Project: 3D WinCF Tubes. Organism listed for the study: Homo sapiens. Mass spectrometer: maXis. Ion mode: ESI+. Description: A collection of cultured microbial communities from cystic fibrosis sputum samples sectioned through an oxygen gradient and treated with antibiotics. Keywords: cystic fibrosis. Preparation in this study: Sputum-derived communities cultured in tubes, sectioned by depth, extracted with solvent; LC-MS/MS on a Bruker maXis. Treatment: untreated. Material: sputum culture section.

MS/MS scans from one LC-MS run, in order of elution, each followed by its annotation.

{"title": "F1", "retentionTimeS": 381, "precursorMz": 704.5178, "z": "1+", "mz": [701.098, 657.444, 595.076, 574.131, 564.506, 563.501, 541.958, 535.070, 508.957, 443.237, 437.192, 371.129, 347.047, 326.273, 308.990, 288.194, 283.281, 273.951, 263.153, 262.924, 245.096, 243.812, 184.072, 149.155, 142.117, 124.014, 123.122, 77.020], "i": [104, 106, 94, 92, 395, 358, 97, 97, 88, 104, 124, 102, 97, 104, 85, 97, 95, 120, 127, 106, 90, 86, 999, 106, 86, 95, 85, 92], "label": ["", "", "", "", "C32H71NO4P+", "C36H67O4+", "", "", "", "", "", "", "", "", "", "C18H26NO2+", "", "", "", "", "C18H13O+", "", "", "", "", "C2H7NO3P+", "", ""]}
Annotation: Ion formula probably C38H75NO8P+. Estimated probability 0.74.

{"title": "F2", "retentionTimeS": 461, "precursorMz": 730.5372, "z": "1+", "mz": [727.518, 711.574, 667.486, 629.236, 592.528, 591.523, 590.520, 589.619, 589.518, 577.546, 471.293, 456.254, 387.251, 311.185, 280.255, 279.267, 253.254, 247.248, 233.232, 184.073, 159.027, 155.012, 149.097, 127.149, 125.095, 121.101, 111.114, 105.070], "i": [77, 89, 85, 71, 110, 136, 351, 107, 999, 69, 76, 70, 69, 69, 68, 68, 80, 75, 117, 430, 82, 70, 98, 79, 92, 75, 76, 77], "label": ["", "", "", "", "C37H70NO4+", "", "", "", "C38H69O4+", "", "", "", "", "C17H27O5+", "", "C19H35O+", "", "", "", "", "C6H7O5+", "", "", "C9H19+", "C8H13O+", "C9H13+", "", "C8H9+"]}
Annotation: The ion is C40H77NO8P+. Likely class: Glycerophospholipids. Estimated probability 0.99.

{"title": "F3", "retentionTimeS": 554, "precursorMz": 730.5365, "z": "1+", "mz": [728.451, 592.532, 591.532, 591.521, 590.628, 590.521, 589.618, 589.519, 587.561, 573.485, 493.577, 476.325, 353.301, 339.285, 325.284, 280.255, 276.221, 237.229, 219.209, 185.075, 184.117, 184.074, 183.796, 164.009, 153.964, 125.004, 120.088, 97.102], "i": [47, 50, 63, 73, 45, 280, 61, 568, 42, 72, 38, 44, 62, 44, 46, 74, 49, 48, 57, 136, 43, 999, 38, 41, 43, 46, 40, 41], "label": ["", "", "C38H71O4+", "", "", "", "", "C38H69O4+", "C36H75O5+", "C37H65O4+", "", "", "C22H41O3+", "", "", "", "", "", "C16H27+", "", "", "", "", "C4H7NO4P+", "", "", "", "C7H13+"]}
Annotation: The ion is C40H77NO8P+. Likely class: Glycerophospholipids. Estimated probability 0.98.

{"title": "F4", "retentionTimeS": 579, "precursorMz": 804.5527, "z": "1+", "mz": [804.552, 802.682, 784.596, 749.441, 748.497, 747.490, 746.477, 745.478, 736.481, 724.300, 662.617, 625.501, 623.498, 622.554, 622.492, 621.487, 600.514, 599.501, 490.429, 476.513, 391.869, 314.275, 313.277, 185.076, 184.074, 164.991, 146.982, 86.095], "i": [646, 61, 71, 76, 57, 149, 296, 567, 93, 67, 65, 60, 75, 54, 183, 333, 56, 144, 57, 54, 54, 58, 58, 93, 999, 57, 406, 102], "label": ["C44H80NNaO8P+ (precursor)", "", "", "", "", "C41H73NaO8P+", "", "C41H71NaO8P+", "C39H72NNaO8P+", "", "", "", "", "", "", "", "", "", "", "", "", "", "", "", "", "C2H7NaO5P+", "C2H5NaO4P+", "C5H12N+"]}
Annotation: The ion is C44H80NNaO8P+. Likely class: Glycerophospholipids. Estimated probability 0.98.

{"title": "F5", "retentionTimeS": 627, "precursorMz": 260.1648, "z": "1+", "mz": [260.165, 241.091, 219.139, 202.089, 192.066, 189.075, 188.071, 186.052, 176.066, 175.063, 174.055, 172.074, 162.061, 160.082, 158.058, 147.067, 146.059, 144.093, 138.833, 130.065, 129.061, 119.074, 118.061, 116.935, 105.033, 104.049, 91.053, 80.043], "i": [598, 27, 30, 76, 29, 82, 193, 63, 86, 999, 36, 34, 31, 33, 26, 314, 311, 27, 27, 56, 37, 48, 81, 30, 26, 26, 27, 36], "label": ["C16H22NO2+ (precursor)", "", "", "", "", "", "C11H10NO2+", "", "", "", "C10H8NO2+", "", "", "", "C10H8NO+", "", "C9H8NO+", "", "", "C9H8N+", "", "", "", "", "", "C7H6N+", "", ""]}
Annotation: C16H21NO2, [M+H]+: 2-heptyl-3-hydroxy-4(1H)-Quinolone or an isomer (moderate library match). CCCCCCCc1[nH]c2ccccc2c(=O)c1O. Belongs to Organoheterocyclic compounds / Quinolines and derivatives.

{"title": "F6", "retentionTimeS": 791, "precursorMz": 714.5024, "z": "1+", "mz": [714.506, 671.458, 578.526, 577.518, 576.508, 575.501, 574.492, 573.487, 552.513, 551.501, 415.220, 393.238, 339.289, 337.276, 313.272, 306.276, 282.280, 265.252, 263.239, 239.238, 221.233, 195.003, 184.071, 164.008, 123.116, 120.965, 97.101, 95.084], "i": [109, 72, 88, 999, 148, 325, 46, 79, 56, 156, 44, 33, 47, 37, 61, 33, 43, 41, 37, 35, 32, 51, 69, 210, 32, 110, 50, 33], "label": ["C37H74NNaO8P+ (precursor)", "C35H69NaO8P+", "C33H73NO4P+", "", "C33H71NO4P+", "C35H68NaO4+", "C33H69NO4P+", "", "", "", "C19H37NaO6P+", "", "", "", "C19H37O3+", "", "C18H36NO+", "", "", "", "", "C3H9NaO6P+", "", "C2H8NNaO4P+", "", "", "C7H13+", ""]}
Annotation: The ion is C37H74NNaO8P+. Likely class: Glycerophospholipids. Estimated probability 0.99.
